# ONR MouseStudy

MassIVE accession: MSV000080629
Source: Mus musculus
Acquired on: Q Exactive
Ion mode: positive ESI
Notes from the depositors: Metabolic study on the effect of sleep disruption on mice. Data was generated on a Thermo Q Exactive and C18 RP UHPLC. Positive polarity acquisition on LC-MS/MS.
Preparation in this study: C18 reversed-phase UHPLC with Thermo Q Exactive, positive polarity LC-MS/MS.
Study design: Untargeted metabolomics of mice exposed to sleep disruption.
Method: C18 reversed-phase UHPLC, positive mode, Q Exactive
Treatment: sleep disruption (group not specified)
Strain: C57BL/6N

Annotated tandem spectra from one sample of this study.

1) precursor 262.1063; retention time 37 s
57.070 | 9 (C4H9+)
79.054 | 9 (C6H7+)
81.034 | 6 (C5H5O+)
85.029 | 9 (C4H5O2+)
87.044 | 6 (C4H7O2+)
96.044 | 78 (C5H6NO+)
97.028 | 6 (C5H5O2+)
97.065 | 6 (C6H9O+)
99.044 | 8 (C5H7O2+)
107.049 | 24 (C7H7O+)
111.044 | 6 (C6H7O2+)
121.065 | 10 (C8H9O+)
127.039 | 7 (C6H7O3+)
135.044 | 31 (C8H7O2+)
137.060 | 9 (C8H9O2+)
149.060 | 19 (C9H9O2+)
160.086 | 5
163.075 | 9 (C10H11O2+ loss of C4H5NO2)
167.070 | 100 (C9H11O3+ loss of C5H5NO)
168.074 | 12
176.071 | 9 (C10H10NO2+ loss of C4H6O2)
181.086 | 9 (C10H13O3+ loss of C4H3NO)
188.070 | 9 (C11H10NO2+ loss of C3H6O2)
217.050 | 6 (C12H9O4+ loss of C2H7N)
227.091 | 9
230.080 | 6 (C13H12NO3+ loss of CH4O)
244.097 | 6 (C14H14NO3+ loss of H2O)
262.107 | 74 (precursor)
What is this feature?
Ion formula C14H16NO4+; adduct and structure open.

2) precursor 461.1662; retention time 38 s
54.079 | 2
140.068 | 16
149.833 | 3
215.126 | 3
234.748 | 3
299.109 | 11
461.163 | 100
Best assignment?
No annotation.

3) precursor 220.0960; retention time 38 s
79.054 | 3 (C6H7+)
85.029 | 7 (C4H5O2+)
90.055 | 15 (C3H8NO2+)
90.977 | 4
93.070 | 6 (C7H9+)
95.049 | 2 (C6H7O+)
99.044 | 4 (C5H7O2+)
107.049 | 4 (C7H7O+)
111.080 | 6 (C7H11O+)
116.034 | 3 (C4H6NO3+)
121.065 | 7 (C8H9O+ loss of C4H5NO2)
125.060 | 6 (C7H9O2+ loss of C5H5NO)
139.075 | 50 (C8H11O2+ loss of C4H3NO)
140.079 | 6
143.070 | 4 (C7H11O3+ loss of C5H3N)
144.102 | 6
149.060 | 6 (C9H9O2+ loss of C3H5NO)
153.019 | 3
160.076 | 3 (C10H10NO+ loss of C2H4O2)
161.045 | 2
161.060 | 2 (C10H9O2+ loss of C2H5NO)
167.070 | 51 (C9H11O3+ loss of C3H3N)
168.074 | 7
174.091 | 3 (C11H12NO+ loss of CH2O2)
178.086 | 43 (C10H12NO2+ loss of C2H2O)
179.089 | 5
184.096 | 4
184.133 | 3
185.081 | 36
186.085 | 4
188.070 | 7 (C11H10NO2+ loss of CH4O)
202.086 | 24 (C12H12NO2+ loss of H2O)
202.107 | 6
202.143 | 3
203.091 | 7
220.097 | 100 (precursor)
What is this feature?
Tentative composition C12H14NO3+.

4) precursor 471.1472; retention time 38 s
85.029 | 1 (C4H5O2+)
127.039 | 1 (C6H7O3+)
140.068 | 13
147.044 | 21 (C9H7O2+)
148.048 | 3
165.055 | 1 (C9H9O3+)
185.042 | 1 (C6H10NaO5+)
203.052 | 20 (C6H12NaO6+)
204.055 | 1
291.084 | 1 (C13H16NaO6+)
309.094 | 19 (C13H18NaO7+)
310.098 | 3
329.083 | 1 (C12H18NaO9+)
347.095 | 4 (C12H20NaO10+)
471.147 | 100 (precursor)
What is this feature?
Likely formula C19H28O12 ([M+Na]+, ion C19H28NaO12+). Class: Organooxygen compounds.

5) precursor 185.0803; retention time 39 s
55.018 | 13 (C3H3O+)
55.055 | 5 (C4H7+)
56.965 | 5
67.055 | 6 (C5H7+)
79.054 | 11 (C6H7+)
81.070 | 6 (C6H9+)
83.049 | 7 (C5H7O+)
83.086 | 8 (C6H11+)
84.045 | 6
84.960 | 16
85.029 | 20 (C4H5O2+)
93.070 | 34 (C7H9+ loss of C2H4O4)
95.049 | 7 (C6H7O+ loss of C3H6O3)
95.085 | 5 (C7H11+ loss of C2H2O4)
97.065 | 12 (C6H9O+ loss of C3H4O3)
107.049 | 9 (C7H7O+ loss of C2H6O3)
111.044 | 7 (C6H7O2+ loss of C3H6O2)
111.080 | 34 (C7H11O+ loss of C2H2O3)
121.065 | 27 (C8H9O+ loss of CH2O2 + H2O)
125.023 | 10 (C6H5O3+ loss of C3H8O)
125.060 | 18 (C7H9O2+ loss of C2H4O2)
126.055 | 13
139.039 | 6 (C7H7O3+ loss of C2H6O)
139.075 | 100 (C8H11O2+ loss of CH2O2)
140.079 | 10
149.060 | 8 (C9H9O2+ loss of 2 H2O)
167.034 | 27
167.070 | 30 (C9H11O3+ loss of H2O)
185.080 | 7 (precursor)
What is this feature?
Ion formula C9H13O4+; adduct and structure open.

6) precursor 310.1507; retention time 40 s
79.054 | 8 (C6H7+)
81.070 | 100 (C6H9+)
82.073 | 7
85.029 | 26 (C4H5O2+)
97.028 | 10 (C5H5O2+)
99.080 | 21 (C6H11O+)
103.039 | 9 (C4H7O3+)
119.034 | 7 (C4H7O4+)
131.034 | 7 (C5H7O4+)
141.018 | 18 (C6H5O4+)
147.044 | 8 (C9H7O2+)
157.086 | 25 (C8H13O3+)
159.029 | 23 (C6H7O5+)
177.039 | 46 (C6H9O6+)
239.092 | 6 (C12H15O5+ loss of H9NO3)
257.102 | 20 (C12H17O6+ loss of 2 H2O + NH3)
275.112 | 10 (C12H19O7+ loss of H2O + NH3)
278.102 | 7
292.140 | 5 (C12H22NO7+ loss of H2O)
What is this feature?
Likely formula C12H20O8 ([M+NH4]+, ion C12H24NO8+).

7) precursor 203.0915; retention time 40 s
55.018 | 4 (C3H3O+)
60.045 | 5
85.029 | 14 (C4H5O2+)
93.070 | 16 (C7H9+)
97.065 | 8 (C6H9O+)
107.049 | 4 (C7H7O+ loss of C2H8O4)
111.080 | 19 (C7H11O+ loss of C2H4O4)
121.065 | 12 (C8H9O+ loss of CH6O4)
123.081 | 6 (C8H11O+ loss of CH4O4)
125.060 | 12 (C7H9O2+ loss of C2H6O3)
126.055 | 5
139.075 | 100 (C8H11O2+ loss of CH2O2 + H2O)
140.079 | 10
149.060 | 6 (C9H9O2+ loss of 3 H2O)
167.070 | 48 (C9H11O3+ loss of 2 H2O)
168.074 | 5
169.086 | 6
185.081 | 11 (C9H13O4+ loss of H2O)
What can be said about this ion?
Likely formula C9H14O5 ([M+H]+, ion C9H15O5+).

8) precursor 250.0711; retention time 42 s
57.034 | 5 (C3H5O+)
71.049 | 5 (C4H7O+)
81.034 | 5 (C5H5O+)
81.070 | 5 (C6H9+)
84.960 | 10
85.029 | 11 (C4H5O2+)
87.044 | 11 (C4H7O2+)
95.049 | 6 (C6H7O+)
97.028 | 6 (C5H5O2+)
97.065 | 6 (C6H9O+)
99.044 | 6 (C5H7O2+)
105.070 | 10 (C8H9+)
107.049 | 10 (C7H7O+)
111.044 | 11 (C6H7O2+)
123.044 | 5 (C7H7O2+)
125.060 | 10 (C7H9O2+)
127.039 | 5 (C6H7O3+)
137.060 | 5 (C8H9O2+)
149.060 | 5 (C9H9O2+)
151.075 | 6 (C9H11O2+ loss of C3HNO3)
153.055 | 6 (C8H9O3+ loss of C4H3NO2)
161.061 | 9 (C10H9O2+ loss of C2H3NO3)
167.070 | 5 (C9H11O3+ loss of C3HNO2)
169.086 | 5
177.055 | 6 (C10H9O3+ loss of C2H3NO2)
187.026 | 4
190.050 | 4 (C10H8NO3+ loss of C2H4O2)
191.070 | 5 (C11H11O3+ loss of CHNO2)
194.081 | 16 (C10H12NO3+ loss of C2O2)
197.081 | 17
205.049 | 12 (C11H9O4+ loss of CH3NO)
232.060 | 72 (C12H10NO4+ loss of H2O)
232.096 | 5
232.928 | 6
233.063 | 7
250.071 | 100 (precursor)
Best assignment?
Tentative composition C12H12NO5+.
Candidates for C12H11NO5 [M+H]+, with the chance of each: 4-hydroxy-6,8-dimethoxyquinoline-3-carboxylic acid, COc1cc(OC)c2ncc(C(=O)O)c(O)c2c1 21%; something else 79%

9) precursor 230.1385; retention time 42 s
56.965 | 20
69.034 | 23 (C4H5O+)
79.054 | 14 (C6H7+)
81.034 | 24 (C5H5O+)
81.070 | 23 (C6H9+)
83.049 | 16 (C5H7O+)
84.960 | 22
85.029 | 28 (C4H5O2+)
86.097 | 28 (C5H12N+)
95.049 | 22 (C6H7O+)
97.029 | 31 (C5H5O2+)
97.065 | 21 (C6H9O+)
99.044 | 29 (C5H7O2+)
107.049 | 95 (C7H7O+)
111.044 | 25 (C6H7O2+)
121.065 | 19 (C8H9O+)
123.044 | 25 (C7H7O2+)
124.039 | 100 (C6H6NO2+)
127.039 | 28 (C6H7O3+)
137.060 | 24 (C8H9O2+ loss of C3H11NO2)
139.075 | 18 (C8H11O2+ loss of C3H9NO2)
147.081 | 15 (C10H11O+ loss of CH9NO3)
149.060 | 17 (C9H9O2+ loss of C2H11NO2)
151.039 | 24
153.055 | 33 (C8H9O3+ loss of C3H11NO)
165.092 | 15 (C10H13O2+ loss of CH7NO2)
167.070 | 47 (C9H11O3+ loss of C2H9NO)
169.050 | 23
189.007 | 25
195.065 | 16
199.058 | 18
207.018 | 19
211.095 | 10
212.093 | 23
213.075 | 25
230.139 | 18 (precursor)
Which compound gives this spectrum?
Ion formula C11H20NO4+; adduct and structure open.

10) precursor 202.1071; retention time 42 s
84.960 | 11
85.029 | 14 (C4H5O2+)
93.070 | 15 (C7H9+)
97.065 | 5 (C6H9O+)
99.044 | 4 (C5H7O2+)
111.080 | 15 (C7H11O+ loss of C2H5NO3)
121.065 | 9 (C8H9O+ loss of CH7NO3)
125.060 | 7 (C7H9O2+ loss of C2H7NO2)
139.075 | 100 (C8H11O2+ loss of CH5NO2)
149.060 | 5 (C9H9O2+ loss of 2 H2O + NH3)
167.070 | 54 (C9H11O3+ loss of H2O + NH3)
185.081 | 17 (C9H13O4+ loss of NH3)
202.107 | 5 (precursor)
What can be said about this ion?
Ion formula C9H16NO4+; adduct and structure open.

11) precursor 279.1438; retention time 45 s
61.029 | 5 (C2H5O2+)
69.034 | 11 (C4H5O+)
81.034 | 5 (C5H5O+)
81.070 | 86 (C6H9+)
82.074 | 6
85.029 | 100 (C4H5O2+)
91.039 | 6 (C3H7O3+)
97.028 | 25 (C5H5O2+)
99.044 | 7 (C5H7O2+)
99.081 | 77 (C6H11O+)
100.084 | 5
109.028 | 10 (C6H5O2+)
127.039 | 27 (C6H7O3+)
145.050 | 24 (C6H9O4+)
149.023 | 5 (C8H5O3+)
227.092 | 6 (C11H15O5+ loss of CH8O2)
229.002 | 5
Best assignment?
Likely formula C12H22O7 ([M+H]+, ion C12H23O7+). Class: Organooxygen compounds.
Candidates for C12H22O7 [M+H]+, with the chance of each: OCC1OC(OC2CCC(O)CC2)C(O)C(O)C1O 14%; OCC1OC(OC2CCCCC2O)C(O)C(O)C1O (in silico) 9%; something else 77%

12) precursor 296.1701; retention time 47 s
69.034 | 5 (C4H5O+)
81.070 | 65 (C6H9+)
82.073 | 4
85.029 | 66 (C4H5O2+)
91.039 | 4 (C3H7O3+)
97.029 | 16 (C5H5O2+)
99.081 | 100 (C6H11O+)
100.084 | 8
109.029 | 6 (C6H5O2+)
127.039 | 24 (C6H7O3+)
145.050 | 37 (C6H9O4+)
163.060 | 7 (C6H11O5+)
279.144 | 7 (C12H23O7+ loss of NH3)
Annotation?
Likely formula C12H22O7 ([M+NH4]+, ion C12H26NO7+).
Candidates for C12H22O7 [M+NH4]+, with the chance of each: OCC1OC(OC2CCC(O)CC2)C(O)C(O)C1O 6%; OCC1OC(OC2CCCCC2O)C(O)C(O)C1O (in silico) 4%; something else 90%

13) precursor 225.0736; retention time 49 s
56.965 | 13
58.066 | 9
79.054 | 9 (C6H7+)
81.070 | 17 (C6H9+)
85.029 | 11 (C4H5O2+)
91.054 | 7 (C7H7+)
93.070 | 22 (C7H9+)
95.049 | 8 (C6H7O+)
97.028 | 9 (C5H5O2+)
107.049 | 11 (C7H7O+)
121.065 | 16 (C8H9O+)
122.097 | 8
125.023 | 8 (C6H5O3+)
137.059 | 9 (C8H9O2+ loss of CH5NaO3)
139.039 | 10 (C7H7O3+ loss of C2H7NaO2)
139.075 | 11 (C8H11O2+ loss of CH3NaO3)
147.044 | 10 (C9H7O2+ loss of H7NaO3)
151.039 | 20 (C8H7O3+ loss of CH7NaO2)
155.974 | 9
157.966 | 7
159.033 | 7
161.060 | 7
165.055 | 41 (C9H9O3+ loss of H5NaO2)
166.058 | 7
167.070 | 8 (C9H11O3+ loss of H3NaO2)
168.055 | 15
177.957 | 6
179.034 | 7
179.070 | 16
185.012 | 11
200.972 | 7
201.007 | 9
203.023 | 38
207.064 | 17 (C9H12NaO4+ loss of H2O)
221.034 | 11
225.074 | 100 (precursor)
Identity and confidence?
Ion formula C9H14NaO5+; adduct and structure open. This ion alone may not settle the call.

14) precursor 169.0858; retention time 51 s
55.018 | 7 (C3H3O+)
55.055 | 6 (C4H7+)
56.965 | 5
57.034 | 5 (C3H5O+)
67.055 | 13 (C5H7+)
79.054 | 34 (C6H7+ loss of C3H6O3)
81.034 | 12 (C5H5O+ loss of C4H8O2)
81.070 | 44 (C6H9+ loss of C3H4O3)
85.029 | 12 (C4H5O2+ loss of C5H8O)
91.054 | 8 (C7H7+ loss of C2H6O3)
93.070 | 6 (C7H9+ loss of C2H4O3)
95.049 | 13 (C6H7O+ loss of C3H6O2)
95.086 | 39 (C7H11+ loss of C2H2O3)
97.065 | 19 (C6H9O+ loss of C3H4O2)
105.070 | 60 (C8H9+ loss of CH2O2 + H2O)
106.073 | 5
107.049 | 100 (C7H7O+ loss of C2H6O2)
107.085 | 7 (C8H11+ loss of CH2O3)
108.052 | 9
109.028 | 8 (C6H5O2+ loss of C3H8O)
109.065 | 30 (C7H9O+ loss of C2H4O2)
111.044 | 6 (C6H7O2+ loss of C3H6O)
123.044 | 8 (C7H7O2+ loss of C2H6O)
123.080 | 96 (C8H11O+ loss of CH2O2)
124.084 | 9
125.060 | 21 (C7H9O2+ loss of C2H4O)
127.039 | 15 (C6H7O3+ loss of C3H6)
133.065 | 12 (C9H9O+ loss of 2 H2O)
137.023 | 9
141.055 | 6 (C7H9O3+ loss of C2H4)
151.039 | 7
151.075 | 49 (C9H11O2+ loss of H2O)
152.069 | 5
155.034 | 39
158.997 | 9
169.086 | 23 (precursor)
Which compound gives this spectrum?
Ion formula C9H13O3+; adduct and structure open.

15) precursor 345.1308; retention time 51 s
107.049 | 26 (C7H7O+)
137.060 | 100 (C8H9O2+)
138.064 | 9
191.070 | 9 (C11H11O3+)
Identity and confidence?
Likely formula C19H20O6 ([M+H]+, ion C19H21O6+).

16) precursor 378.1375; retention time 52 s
85.029 | 17 (C4H5O2+)
95.049 | 6 (C6H7O+)
97.029 | 4 (C5H5O2+)
107.049 | 7 (C7H7O+)
123.044 | 18 (C7H7O2+)
127.039 | 5 (C6H7O3+)
140.047 | 54 (C7H8O3+•)
145.049 | 4 (C6H9O4+)
155.070 | 69 (C8H11O3+)
156.074 | 7
180.087 | 6 (C6H14NO5+)
181.050 | 11 (C9H9O4+)
199.060 | 100 (C9H11O5+)
200.063 | 11
309.094 | 16
333.062 | 10
What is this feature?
Glucosyringic acid, COc1cc(C(=O)O)cc(OC)c1OC1OC(CO)C(O)C(O)C1O or a close isomer (C15H20O10, [M+NH4]+). Class: Tannins.
Candidates for C15H20O10 [M+NH4]+, with the chance of each: Glucosyringic acid, COc1cc(C(=O)O)cc(OC)c1OC1OC(CO)C(O)C(O)C1O 40%; Benzoic acid + 1O, 2MeO, O-Hex, COc1cc(C(=O)OC2OC(CO)C(O)C(O)C2O)cc(OC)c1O 12%; something else 48%

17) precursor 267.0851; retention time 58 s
107.049 | 5 (C7H7O+)
137.060 | 6 (C8H9O2+)
150.031 | 8
165.055 | 62 (C9H9O3+)
166.058 | 7
193.017 | 5
193.050 | 100 (C10H9O4+ loss of C3H6O2)
194.053 | 11
207.065 | 13 (C11H11O4+ loss of C2H4O2)
235.060 | 13 (C12H11O5+ loss of CH4O)
267.084 | 12 (precursor)
Identity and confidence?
Tentative composition C13H15O6+.

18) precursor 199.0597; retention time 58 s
74.097 | 19
79.054 | 8 (C6H7+)
81.070 | 6 (C6H9+)
85.029 | 9 (C4H5O2+)
93.070 | 8 (C7H9+)
95.049 | 27 (C6H7O+)
97.029 | 5 (C5H5O2+)
100.076 | 6
107.049 | 8 (C7H7O+ loss of C2H4O4)
107.086 | 12
111.044 | 8 (C6H7O2+ loss of C3H4O3)
121.029 | 8 (C7H5O2+ loss of C2H6O3)
122.060 | 5
123.044 | 29 (C7H7O2+ loss of C2H4O3)
125.003 | 9
125.060 | 5 (C7H9O2+ loss of C2H2O3)
126.091 | 6
128.951 | 26
135.080 | 15
135.945 | 9
139.039 | 7 (C7H7O3+ loss of C2H4O2)
139.075 | 5
140.047 | 100 (C7H8O3+•)
141.050 | 8
146.961 | 17
153.055 | 9 (C8H9O3+ loss of CH2O2)
153.091 | 10
154.086 | 25
155.070 | 29 (C8H11O3+ loss of CO2)
158.961 | 10
163.075 | 5
174.984 | 6
176.983 | 6
181.049 | 12 (C9H9O4+ loss of H2O)
181.085 | 9
199.059 | 7 (precursor)
Best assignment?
Ion formula C9H11O5+; adduct and structure open.
Candidates for C9H10O5 [M+H]+, with the chance of each: Syringic acid, COc1cc(C(=O)O)cc(OC)c1O 30%; 3-Hydroxy-4,5-dimethoxybenzoic acid, COc1cc(C(=O)O)cc(O)c1OC 18%; something else 52%
